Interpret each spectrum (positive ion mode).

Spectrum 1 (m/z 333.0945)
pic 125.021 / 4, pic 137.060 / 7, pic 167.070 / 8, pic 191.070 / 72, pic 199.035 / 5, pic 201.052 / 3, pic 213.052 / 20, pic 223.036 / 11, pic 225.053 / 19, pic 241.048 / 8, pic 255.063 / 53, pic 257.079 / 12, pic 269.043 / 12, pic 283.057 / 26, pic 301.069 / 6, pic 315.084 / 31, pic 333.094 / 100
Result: Likely formula C15H18O7 ([M+Na]+, ion C15H18NaO7+). Confidence 0.90. It comes off at 223 s.
Fragment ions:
  m/z 333.094 C15H18NaO7+ precursor
  m/z 315.084 C15H16NaO6+ (loss of H2O)
  m/z 301.069 C14H14NaO6+ (loss of CH4O)
  m/z 257.079 C13H14NaO4+ (loss of C2H4O3)
  m/z 255.063 C13H12NaO4+ (loss of C2H6O3)
  m/z 241.048 C12H10NaO4+ (loss of C3H8O3)
  m/z 225.053 C12H10NaO3+
  m/z 213.052 C11H10NaO3+
  m/z 201.052 C10H10NaO3+
  m/z 191.070 C11H11O3+
  m/z 167.070 C9H11O3+
  m/z 137.060 C8H9O2+
  m/z 125.021 C4H6NaO3+

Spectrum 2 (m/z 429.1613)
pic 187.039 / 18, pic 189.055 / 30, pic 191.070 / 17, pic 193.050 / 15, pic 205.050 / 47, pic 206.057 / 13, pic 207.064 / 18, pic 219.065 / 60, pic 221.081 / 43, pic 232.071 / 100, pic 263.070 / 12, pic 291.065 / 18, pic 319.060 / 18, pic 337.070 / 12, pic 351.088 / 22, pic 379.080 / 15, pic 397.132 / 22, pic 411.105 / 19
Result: Not annotated. It comes off at 220 s.

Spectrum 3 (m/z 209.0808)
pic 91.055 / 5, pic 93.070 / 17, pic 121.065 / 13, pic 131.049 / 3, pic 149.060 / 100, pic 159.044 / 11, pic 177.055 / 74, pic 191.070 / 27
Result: Ion formula C11H13O4+; adduct and structure open. Confidence 1.00. It comes off at 208 s.
Fragment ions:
  m/z 191.070 C11H11O3+ (loss of H2O)
  m/z 177.055 C10H9O3+ (loss of CH4O)
  m/z 159.044 C10H7O2+ (loss of CH6O2)
  m/z 149.060 C9H9O2+ (loss of C2H4O2)
  m/z 121.065 C8H9O+ (loss of C3H4O3)
  m/z 93.070 C7H9+
  m/z 91.055 C7H7+

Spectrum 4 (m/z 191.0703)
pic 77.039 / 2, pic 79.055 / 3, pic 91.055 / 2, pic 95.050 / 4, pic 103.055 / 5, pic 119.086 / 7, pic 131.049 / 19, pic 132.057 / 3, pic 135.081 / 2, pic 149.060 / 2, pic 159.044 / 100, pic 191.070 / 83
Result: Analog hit: IsoFerulic acid | COc1ccc(C=CC(=O)O)cc1O | [M+H-H2O]+ | delta +14.0157 | +CH2. Ion formula C11H11O3+. The scaffold is a hypothesis. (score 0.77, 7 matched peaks). It comes off at 218 s.
Fragment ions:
  m/z 191.070 C11H11O3+ precursor
  m/z 159.044 C10H7O2+ (loss of CH4O)
  m/z 149.060 C9H9O2+ (loss of C2H2O)
  m/z 135.081 C9H11O+ (loss of C2O2)
  m/z 131.049 C9H7O+ (loss of C2H4O2)
  m/z 119.086 C9H11+ (loss of C2O3)
  m/z 103.055 C8H7+ (loss of C3H4O3)

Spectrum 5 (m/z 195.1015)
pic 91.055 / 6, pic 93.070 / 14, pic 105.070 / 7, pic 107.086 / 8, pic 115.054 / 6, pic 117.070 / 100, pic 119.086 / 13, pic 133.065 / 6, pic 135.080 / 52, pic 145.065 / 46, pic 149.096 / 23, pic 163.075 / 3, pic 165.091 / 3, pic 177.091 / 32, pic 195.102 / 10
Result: Ion formula C11H15O3+; adduct and structure open. Confidence 1.00. It comes off at 208 s.
Fragment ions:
  m/z 195.102 C11H15O3+ precursor
  m/z 177.091 C11H13O2+ (loss of H2O)
  m/z 149.096 C10H13O+ (loss of CH2O2)
  m/z 145.065 C10H9O+ (loss of CH6O2)
  m/z 135.080 C9H11O+ (loss of C2H4O2)
  m/z 133.065 C9H9O+ (loss of C2H6O2)
  m/z 119.086 C9H11+ (loss of C2H4O3)
  m/z 117.070 C9H9+ (loss of C2H6O3)
  m/z 115.054 C9H7+ (loss of C2H8O3)
  m/z 107.086 C8H11+ (loss of C3H4O3)
  m/z 105.070 C8H9+ (loss of C3H6O3)
  m/z 93.070 C7H9+
  m/z 91.055 C7H7+

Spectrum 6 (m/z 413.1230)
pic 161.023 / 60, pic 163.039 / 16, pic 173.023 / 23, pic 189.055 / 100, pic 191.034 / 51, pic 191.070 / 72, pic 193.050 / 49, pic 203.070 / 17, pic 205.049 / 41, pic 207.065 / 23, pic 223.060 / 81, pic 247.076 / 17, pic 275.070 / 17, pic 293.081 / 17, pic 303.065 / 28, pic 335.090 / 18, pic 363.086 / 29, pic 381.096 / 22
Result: Ion formula C22H21O8+; adduct and structure open. Confidence 0.92. It comes off at 219 s.
Fragment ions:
  m/z 363.086 C21H15O6+ (loss of CH6O2)
  m/z 303.065 C19H11O4+
  m/z 293.081 C18H13O4+
  m/z 275.070 C18H11O3+
  m/z 247.076 C17H11O2+
  m/z 223.060 C11H11O5+
  m/z 207.065 C11H11O4+
  m/z 205.049 C11H9O4+
  m/z 203.070 C12H11O3+
  m/z 193.050 C10H9O4+
  m/z 191.070 C11H11O3+
  m/z 191.034 C10H7O4+
  m/z 189.055 C11H9O3+
  m/z 163.039 C9H7O3+
  m/z 161.023 C9H5O3+

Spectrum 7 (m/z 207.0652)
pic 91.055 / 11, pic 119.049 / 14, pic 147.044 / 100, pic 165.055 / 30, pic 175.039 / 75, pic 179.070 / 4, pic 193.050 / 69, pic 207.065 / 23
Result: Ion formula C11H11O4+; adduct and structure open. Confidence 1.00. It comes off at 209 s.
Fragment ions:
  m/z 207.065 C11H11O4+ precursor
  m/z 193.050 C10H9O4+ (loss of CH2)
  m/z 175.039 C10H7O3+ (loss of CH4O)
  m/z 165.055 C9H9O3+ (loss of C2H2O)
  m/z 147.044 C9H7O2+ (loss of C2H4O2)
  m/z 119.049 C8H7O+ (loss of C3H4O3)
  m/z 91.055 C7H7+

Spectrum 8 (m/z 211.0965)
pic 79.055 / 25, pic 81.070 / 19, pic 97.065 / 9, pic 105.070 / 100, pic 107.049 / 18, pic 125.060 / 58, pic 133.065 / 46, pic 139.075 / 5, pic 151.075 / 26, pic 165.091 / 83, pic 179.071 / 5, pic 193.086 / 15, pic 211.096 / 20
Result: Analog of 1-acetyl-2,4-dimethoxybenzene (COc1ccc(C(C)=O)c(OC)c1); mass difference +30.0106, +CH2O. Ion C11H15O4+, neutral C11H14O4. Treat the relationship as a lead only. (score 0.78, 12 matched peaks). It comes off at 210 s.
Fragment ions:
  m/z 211.096 C11H15O4+ precursor
  m/z 193.086 C11H13O3+ (loss of H2O)
  m/z 165.091 C10H13O2+ (loss of CH2O2)
  m/z 151.075 C9H11O2+ (loss of C2H4O2)
  m/z 139.075 C8H11O2+ (loss of C3H4O2)
  m/z 133.065 C9H9O+ (loss of C2H6O3)
  m/z 125.060 C7H9O2+ (loss of C4H6O2)
  m/z 107.049 C7H7O+
  m/z 105.070 C8H9+
  m/z 79.055 C6H7+

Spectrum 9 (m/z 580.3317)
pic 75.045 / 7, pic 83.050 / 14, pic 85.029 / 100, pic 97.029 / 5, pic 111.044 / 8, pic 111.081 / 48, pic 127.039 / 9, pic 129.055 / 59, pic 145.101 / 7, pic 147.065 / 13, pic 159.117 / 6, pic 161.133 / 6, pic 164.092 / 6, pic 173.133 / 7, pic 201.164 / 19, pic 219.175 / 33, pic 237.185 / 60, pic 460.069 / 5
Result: Likely formula C27H46O12 ([M+NH4]+, ion C27H50NO12+). Confidence 0.98. It comes off at 210 s.
Fragment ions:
  m/z 237.185 C15H25O2+
  m/z 219.175 C15H23O+
  m/z 201.164 C15H21+
  m/z 173.133 C13H17+
  m/z 164.092 C6H14NO4+
  m/z 161.133 C12H17+
  m/z 159.117 C12H15+
  m/z 147.065 C6H11O4+
  m/z 145.101 C11H13+
  m/z 129.055 C6H9O3+
  m/z 127.039 C6H7O3+
  m/z 111.081 C7H11O+
  m/z 111.044 C6H7O2+
  m/z 97.029 C5H5O2+
  m/z 85.029 C4H5O2+
  m/z 83.050 C5H7O+
  m/z 75.045 C3H7O2+

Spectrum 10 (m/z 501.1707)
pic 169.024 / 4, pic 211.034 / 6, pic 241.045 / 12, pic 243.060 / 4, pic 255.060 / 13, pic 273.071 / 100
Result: Unknown. It comes off at 210 s.

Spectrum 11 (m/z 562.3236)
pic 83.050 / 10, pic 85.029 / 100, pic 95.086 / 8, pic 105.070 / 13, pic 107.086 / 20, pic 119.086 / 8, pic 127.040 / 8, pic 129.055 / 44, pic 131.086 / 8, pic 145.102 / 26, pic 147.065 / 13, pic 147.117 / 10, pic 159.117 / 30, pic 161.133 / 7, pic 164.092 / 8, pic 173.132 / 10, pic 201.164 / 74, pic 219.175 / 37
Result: Likely formula C27H44O11 ([M+NH4]+, ion C27H48NO11+). Confidence 0.99. It comes off at 220 s.
Fragment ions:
  m/z 219.175 C15H23O+
  m/z 201.164 C15H21+
  m/z 173.132 C13H17+
  m/z 164.092 C6H14NO4+
  m/z 161.133 C12H17+
  m/z 159.117 C12H15+
  m/z 147.117 C11H15+
  m/z 147.065 C6H11O4+
  m/z 145.102 C11H13+
  m/z 131.086 C10H11+
  m/z 129.055 C6H9O3+
  m/z 127.040 C6H7O3+
  m/z 119.086 C9H11+
  m/z 107.086 C8H11+
  m/z 105.070 C8H9+
  m/z 95.086 C7H11+
  m/z 85.029 C4H5O2+
  m/z 83.050 C5H7O+

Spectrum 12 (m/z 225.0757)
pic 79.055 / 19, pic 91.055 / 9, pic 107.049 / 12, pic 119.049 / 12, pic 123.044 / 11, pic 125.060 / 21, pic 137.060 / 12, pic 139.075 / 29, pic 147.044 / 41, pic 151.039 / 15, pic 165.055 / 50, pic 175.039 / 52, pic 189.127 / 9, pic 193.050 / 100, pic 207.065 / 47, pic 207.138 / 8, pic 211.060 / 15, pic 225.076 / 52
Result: Likely formula C11H12O5 ([M+H]+, ion C11H13O5+). Confidence 0.77. It comes off at 213 s.
Fragment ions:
  m/z 225.076 C11H13O5+ precursor
  m/z 211.060 C10H11O5+ (loss of CH2)
  m/z 207.065 C11H11O4+ (loss of H2O)
  m/z 193.050 C10H9O4+ (loss of CH4O)
  m/z 175.039 C10H7O3+ (loss of CH6O2)
  m/z 165.055 C9H9O3+ (loss of C2H4O2)
  m/z 151.039 C8H7O3+ (loss of C3H6O2)
  m/z 147.044 C9H7O2+ (loss of C2H6O3)
  m/z 139.075 C8H11O2+ (loss of C3H2O3)
  m/z 137.060 C8H9O2+ (loss of C3H4O3)
  m/z 125.060 C7H9O2+
  m/z 123.044 C7H7O2+
  m/z 119.049 C8H7O+
  m/z 107.049 C7H7O+
  m/z 91.055 C7H7+
  m/z 79.055 C6H7+

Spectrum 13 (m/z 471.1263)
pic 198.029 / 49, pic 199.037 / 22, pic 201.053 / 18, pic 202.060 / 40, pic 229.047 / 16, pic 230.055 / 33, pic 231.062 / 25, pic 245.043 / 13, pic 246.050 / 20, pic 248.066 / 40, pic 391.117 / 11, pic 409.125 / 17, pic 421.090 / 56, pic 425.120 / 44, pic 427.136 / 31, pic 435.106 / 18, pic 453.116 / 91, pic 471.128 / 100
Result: Likely formula C22H24O10 ([M+Na]+, ion C22H24NaO10+). Confidence 0.91. It comes off at 218 s.
Fragment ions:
  m/z 471.128 C22H24NaO10+ precursor
  m/z 453.116 C22H22NaO9+ (loss of H2O)
  m/z 391.117 C21H20NaO6+ (loss of CH4O4)
  m/z 248.066 C11H13NaO5+•
  m/z 246.050 C11H11NaO5+•
  m/z 245.043 C11H10NaO5+
  m/z 231.062 C11H12NaO4+
  m/z 230.055 C11H11NaO4+•
  m/z 229.047 C11H10NaO4+
  m/z 202.060 C10H11NaO3+•
  m/z 201.053 C10H10NaO3+
  m/z 199.037 C10H8NaO3+
  m/z 198.029 C10H7NaO3+•

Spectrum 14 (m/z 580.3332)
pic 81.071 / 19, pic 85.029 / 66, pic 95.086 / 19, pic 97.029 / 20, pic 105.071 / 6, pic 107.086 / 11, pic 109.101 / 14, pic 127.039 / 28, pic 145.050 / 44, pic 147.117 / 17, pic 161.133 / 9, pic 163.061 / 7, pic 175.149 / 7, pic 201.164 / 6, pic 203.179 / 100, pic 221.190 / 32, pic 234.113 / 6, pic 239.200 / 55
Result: Likely formula C27H46O12 ([M+NH4]+, ion C27H50NO12+). Confidence 0.97. It comes off at 216 s.
Fragment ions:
  m/z 239.200 C15H27O2+
  m/z 234.113 C13H16NO3+
  m/z 221.190 C15H25O+
  m/z 203.179 C15H23+
  m/z 201.164 C15H21+
  m/z 175.149 C13H19+
  m/z 163.061 C6H11O5+
  m/z 161.133 C12H17+
  m/z 147.117 C11H15+
  m/z 145.050 C6H9O4+
  m/z 127.039 C6H7O3+
  m/z 109.101 C8H13+
  m/z 107.086 C8H11+
  m/z 105.071 C8H9+
  m/z 97.029 C5H5O2+
  m/z 95.086 C7H11+
  m/z 85.029 C4H5O2+
  m/z 81.071 C6H9+

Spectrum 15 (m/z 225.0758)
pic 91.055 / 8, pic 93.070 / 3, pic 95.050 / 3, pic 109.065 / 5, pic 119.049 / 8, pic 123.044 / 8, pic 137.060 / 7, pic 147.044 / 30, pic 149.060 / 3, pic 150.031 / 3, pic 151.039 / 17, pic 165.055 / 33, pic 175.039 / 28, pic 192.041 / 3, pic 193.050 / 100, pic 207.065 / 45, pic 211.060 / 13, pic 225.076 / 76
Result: Ion formula C11H13O5+; adduct and structure open. Confidence 1.00. It comes off at 218 s.
Fragment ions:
  m/z 225.076 C11H13O5+ precursor
  m/z 211.060 C10H11O5+ (loss of CH2)
  m/z 207.065 C11H11O4+ (loss of H2O)
  m/z 193.050 C10H9O4+ (loss of CH4O)
  m/z 175.039 C10H7O3+ (loss of CH6O2)
  m/z 165.055 C9H9O3+ (loss of C2H4O2)
  m/z 151.039 C8H7O3+ (loss of C3H6O2)
  m/z 147.044 C9H7O2+ (loss of C2H6O3)
  m/z 137.060 C8H9O2+ (loss of C3H4O3)
  m/z 123.044 C7H7O2+
  m/z 119.049 C8H7O+
  m/z 109.065 C7H9O+
  m/z 91.055 C7H7+

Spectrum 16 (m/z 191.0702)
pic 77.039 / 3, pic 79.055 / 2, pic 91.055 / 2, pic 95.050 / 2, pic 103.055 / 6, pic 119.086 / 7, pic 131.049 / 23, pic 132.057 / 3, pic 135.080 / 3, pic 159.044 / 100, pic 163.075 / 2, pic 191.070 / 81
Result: Ion formula C11H11O3+; adduct and structure open. Confidence 1.00. It comes off at 206 s.
Fragment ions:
  m/z 191.070 C11H11O3+ precursor
  m/z 159.044 C10H7O2+ (loss of CH4O)
  m/z 131.049 C9H7O+ (loss of C2H4O2)
  m/z 119.086 C9H11+ (loss of C2O3)
  m/z 103.055 C8H7+ (loss of C3H4O3)

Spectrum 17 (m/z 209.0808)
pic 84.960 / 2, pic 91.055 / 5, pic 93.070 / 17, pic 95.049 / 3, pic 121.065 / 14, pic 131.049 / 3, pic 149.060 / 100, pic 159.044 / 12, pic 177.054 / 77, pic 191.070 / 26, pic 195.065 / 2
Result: Ion formula C11H13O4+; adduct and structure open. Confidence 1.00. It comes off at 215 s.
Fragment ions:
  m/z 191.070 C11H11O3+ (loss of H2O)
  m/z 177.054 C10H9O3+ (loss of CH4O)
  m/z 159.044 C10H7O2+ (loss of CH6O2)
  m/z 149.060 C9H9O2+ (loss of C2H4O2)
  m/z 121.065 C8H9O+ (loss of C3H4O3)
  m/z 93.070 C7H9+
  m/z 91.055 C7H7+

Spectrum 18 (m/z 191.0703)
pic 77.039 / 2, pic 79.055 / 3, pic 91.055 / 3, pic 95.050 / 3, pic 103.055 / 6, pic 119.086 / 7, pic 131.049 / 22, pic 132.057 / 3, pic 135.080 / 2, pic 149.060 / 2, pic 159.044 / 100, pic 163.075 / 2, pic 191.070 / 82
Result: Level 3: related to the [M+H-H2O]+ ion of Sinapyl alcohol, COc1cc(C=CCO)cc(OC)c1O, with -H2 (-2.0157 Da). Ion formula C11H11O3+. The formula is firmer than the structure. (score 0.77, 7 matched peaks) Possibly an in-source product of scan 17. It comes off at 212 s.
Fragment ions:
  m/z 191.070 C11H11O3+ precursor
  m/z 163.075 C10H11O2+ (loss of CO)
  m/z 159.044 C10H7O2+ (loss of CH4O)
  m/z 149.060 C9H9O2+ (loss of C2H2O)
  m/z 135.080 C9H11O+ (loss of C2O2)
  m/z 131.049 C9H7O+ (loss of C2H4O2)
  m/z 119.086 C9H11+ (loss of C2O3)
  m/z 103.055 C8H7+ (loss of C3H4O3)
  m/z 95.050 C6H7O+ (loss of C5H4O2)
  m/z 91.055 C7H7+
  m/z 79.055 C6H7+
  m/z 77.039 C6H5+

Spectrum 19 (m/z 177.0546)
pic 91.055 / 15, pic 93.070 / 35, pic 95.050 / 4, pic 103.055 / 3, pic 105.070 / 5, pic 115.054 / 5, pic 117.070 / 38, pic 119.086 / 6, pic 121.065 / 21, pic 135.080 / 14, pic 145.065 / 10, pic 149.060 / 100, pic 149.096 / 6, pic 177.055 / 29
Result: Ion formula C10H9O3+; adduct and structure open. Likely class: Benzofurans. Confidence 1.00. It comes off at 210 s.
Fragment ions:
  m/z 177.055 C10H9O3+ precursor
  m/z 149.060 C9H9O2+ (loss of CO)
  m/z 121.065 C8H9O+ (loss of C2O2)
  m/z 115.054 C9H7+ (loss of CH2O3)
  m/z 105.070 C8H9+ (loss of C2O3)
  m/z 95.050 C6H7O+ (loss of C4H2O2)
  m/z 93.070 C7H9+ (loss of C3O3)
  m/z 91.055 C7H7+ (loss of C3H2O3)

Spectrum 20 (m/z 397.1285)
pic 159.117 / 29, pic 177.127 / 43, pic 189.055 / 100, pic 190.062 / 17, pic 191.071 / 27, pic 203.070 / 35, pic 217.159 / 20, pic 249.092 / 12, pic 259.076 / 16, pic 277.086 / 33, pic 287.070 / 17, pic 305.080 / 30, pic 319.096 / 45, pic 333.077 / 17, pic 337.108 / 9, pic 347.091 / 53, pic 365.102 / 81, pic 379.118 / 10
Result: Ion formula C22H21O7+; adduct and structure open. Confidence 0.97. It comes off at 216 s.
Fragment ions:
  m/z 379.118 C22H19O6+ (loss of H2O)
  m/z 365.102 C21H17O6+ (loss of CH4O)
  m/z 347.091 C21H15O5+ (loss of CH6O2)
  m/z 337.108 C20H17O5+ (loss of C2H4O2)
  m/z 333.077 C20H13O5+ (loss of C2H8O2)
  m/z 319.096 C20H15O4+ (loss of C2H6O3)
  m/z 305.080 C19H13O4+ (loss of C3H8O3)
  m/z 277.086 C18H13O3+
  m/z 259.076 C18H11O2+
  m/z 249.092 C17H13O2+
  m/z 203.070 C12H11O3+
  m/z 191.071 C11H11O3+
  m/z 190.062 C11H10O3+•
  m/z 189.055 C11H9O3+
  m/z 159.117 C12H15+

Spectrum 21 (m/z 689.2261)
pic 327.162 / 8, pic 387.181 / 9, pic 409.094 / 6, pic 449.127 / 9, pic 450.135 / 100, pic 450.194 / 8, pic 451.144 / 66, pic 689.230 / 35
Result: No annotation. It comes off at 205 s.

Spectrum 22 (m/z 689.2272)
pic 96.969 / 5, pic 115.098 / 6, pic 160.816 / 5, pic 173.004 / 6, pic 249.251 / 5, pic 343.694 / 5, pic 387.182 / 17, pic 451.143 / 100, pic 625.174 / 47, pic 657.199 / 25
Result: Unknown. It comes off at 214 s.

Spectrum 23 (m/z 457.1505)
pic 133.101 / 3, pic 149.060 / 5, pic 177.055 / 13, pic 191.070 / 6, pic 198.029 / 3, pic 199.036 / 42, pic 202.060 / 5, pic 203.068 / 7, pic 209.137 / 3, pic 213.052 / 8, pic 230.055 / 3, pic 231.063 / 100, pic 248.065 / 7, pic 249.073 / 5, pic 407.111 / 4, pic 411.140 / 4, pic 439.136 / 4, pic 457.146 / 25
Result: Unknown. It comes off at 215 s.

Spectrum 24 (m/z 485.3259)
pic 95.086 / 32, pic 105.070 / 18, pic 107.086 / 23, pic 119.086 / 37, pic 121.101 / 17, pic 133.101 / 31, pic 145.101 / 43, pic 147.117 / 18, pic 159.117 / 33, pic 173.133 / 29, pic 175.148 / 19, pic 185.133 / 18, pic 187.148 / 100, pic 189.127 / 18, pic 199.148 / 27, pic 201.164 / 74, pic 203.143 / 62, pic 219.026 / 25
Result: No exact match. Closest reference: ilexgeninA, CC1CCC2(C(=O)O)CCC3(C)C(=CCC4C5(C)CCC(O)C(C)(C(=O)O)C5CCC43C)C2C1(C)O ([M+H]+ 503.3367), shifted by -18.0106 (-H2O). That gives C30H45O5+. Treat the relationship as a lead only. It comes off at 223 s.
Fragment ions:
  m/z 203.143 C14H19O+
  m/z 201.164 C15H21+
  m/z 199.148 C15H19+
  m/z 187.148 C14H19+
  m/z 185.133 C14H17+
  m/z 175.148 C13H19+
  m/z 173.133 C13H17+
  m/z 159.117 C12H15+
  m/z 147.117 C11H15+
  m/z 145.101 C11H13+
  m/z 133.101 C10H13+
  m/z 121.101 C9H13+
  m/z 119.086 C9H11+
  m/z 107.086 C8H11+
  m/z 105.070 C8H9+
  m/z 95.086 C7H11+

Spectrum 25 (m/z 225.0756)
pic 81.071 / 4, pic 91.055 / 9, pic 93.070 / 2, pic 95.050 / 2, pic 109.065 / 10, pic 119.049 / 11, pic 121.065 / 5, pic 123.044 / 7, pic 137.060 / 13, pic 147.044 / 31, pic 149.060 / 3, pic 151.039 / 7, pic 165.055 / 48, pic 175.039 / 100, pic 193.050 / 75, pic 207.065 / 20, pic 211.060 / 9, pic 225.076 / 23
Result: Ion formula C11H13O5+; adduct and structure open. Confidence 1.00. It comes off at 204 s.
Fragment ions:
  m/z 225.076 C11H13O5+ precursor
  m/z 211.060 C10H11O5+ (loss of CH2)
  m/z 207.065 C11H11O4+ (loss of H2O)
  m/z 193.050 C10H9O4+ (loss of CH4O)
  m/z 175.039 C10H7O3+ (loss of CH6O2)
  m/z 165.055 C9H9O3+ (loss of C2H4O2)
  m/z 151.039 C8H7O3+ (loss of C3H6O2)
  m/z 147.044 C9H7O2+ (loss of C2H6O3)
  m/z 137.060 C8H9O2+ (loss of C3H4O3)
  m/z 123.044 C7H7O2+
  m/z 121.065 C8H9O+
  m/z 119.049 C8H7O+
  m/z 109.065 C7H9O+
  m/z 91.055 C7H7+

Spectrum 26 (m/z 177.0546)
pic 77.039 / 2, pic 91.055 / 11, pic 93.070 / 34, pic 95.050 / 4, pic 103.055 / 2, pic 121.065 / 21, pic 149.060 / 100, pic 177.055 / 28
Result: Ion formula C10H9O3+; adduct and structure open. Confidence 1.00. It comes off at 203 s.
Fragment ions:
  m/z 177.055 C10H9O3+ precursor
  m/z 149.060 C9H9O2+ (loss of CO)
  m/z 121.065 C8H9O+ (loss of C2O2)
  m/z 93.070 C7H9+ (loss of C3O3)
  m/z 91.055 C7H7+ (loss of C3H2O3)

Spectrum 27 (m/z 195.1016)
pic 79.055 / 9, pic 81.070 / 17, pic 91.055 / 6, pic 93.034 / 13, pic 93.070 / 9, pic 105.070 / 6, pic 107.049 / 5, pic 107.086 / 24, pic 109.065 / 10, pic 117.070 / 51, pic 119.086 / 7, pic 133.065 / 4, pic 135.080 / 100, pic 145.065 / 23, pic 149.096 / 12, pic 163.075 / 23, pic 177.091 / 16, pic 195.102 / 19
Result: Ion formula C11H15O3+; adduct and structure open. Confidence 1.00. It comes off at 220 s.
Fragment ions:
  m/z 195.102 C11H15O3+ precursor
  m/z 177.091 C11H13O2+ (loss of H2O)
  m/z 163.075 C10H11O2+ (loss of CH4O)
  m/z 149.096 C10H13O+ (loss of CH2O2)
  m/z 145.065 C10H9O+ (loss of CH6O2)
  m/z 135.080 C9H11O+ (loss of C2H4O2)
  m/z 119.086 C9H11+ (loss of C2H4O3)
  m/z 117.070 C9H9+ (loss of C2H6O3)
  m/z 109.065 C7H9O+ (loss of C4H6O2)
  m/z 107.086 C8H11+ (loss of C3H4O3)
  m/z 107.049 C7H7O+ (loss of C4H8O2)
  m/z 105.070 C8H9+ (loss of C3H6O3)
  m/z 93.070 C7H9+
  m/z 93.034 C6H5O+
  m/z 91.055 C7H7+
  m/z 81.070 C6H9+
  m/z 79.055 C6H7+

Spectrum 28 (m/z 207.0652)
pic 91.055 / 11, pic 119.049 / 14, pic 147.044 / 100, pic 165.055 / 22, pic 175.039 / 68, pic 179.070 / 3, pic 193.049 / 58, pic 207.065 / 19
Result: Ion formula C11H11O4+; adduct and structure open. Confidence 1.00. It comes off at 220 s.
Fragment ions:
  m/z 207.065 C11H11O4+ precursor
  m/z 193.049 C10H9O4+ (loss of CH2)
  m/z 175.039 C10H7O3+ (loss of CH4O)
  m/z 165.055 C9H9O3+ (loss of C2H2O)
  m/z 147.044 C9H7O2+ (loss of C2H4O2)
  m/z 119.049 C8H7O+ (loss of C3H4O3)
  m/z 91.055 C7H7+

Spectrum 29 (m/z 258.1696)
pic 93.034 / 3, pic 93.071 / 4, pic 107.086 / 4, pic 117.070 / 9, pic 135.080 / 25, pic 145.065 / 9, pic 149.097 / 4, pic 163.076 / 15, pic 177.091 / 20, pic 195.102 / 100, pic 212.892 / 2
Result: Likely formula C13H20O4 ([M+NH4]+, ion C13H24NO4+). Confidence 0.94. It comes off at 217 s.
Fragment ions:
  m/z 195.102 C11H15O3+ (loss of C2H9NO)
  m/z 177.091 C11H13O2+ (loss of C2H11NO2)
  m/z 163.076 C10H11O2+ (loss of C3H13NO2)
  m/z 149.097 C10H13O+
  m/z 145.065 C10H9O+
  m/z 135.080 C9H11O+
  m/z 117.070 C9H9+

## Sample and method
Source: Stachytarpheta cayennensis
Acquired on: Q Exactive
Sample: extract: methanol-water (4:1); latitude and longitude as deposited: 21.63 N, 158.05 W; material: plant; method: C18 reverse phase, positive mode, Q Exactive
Title: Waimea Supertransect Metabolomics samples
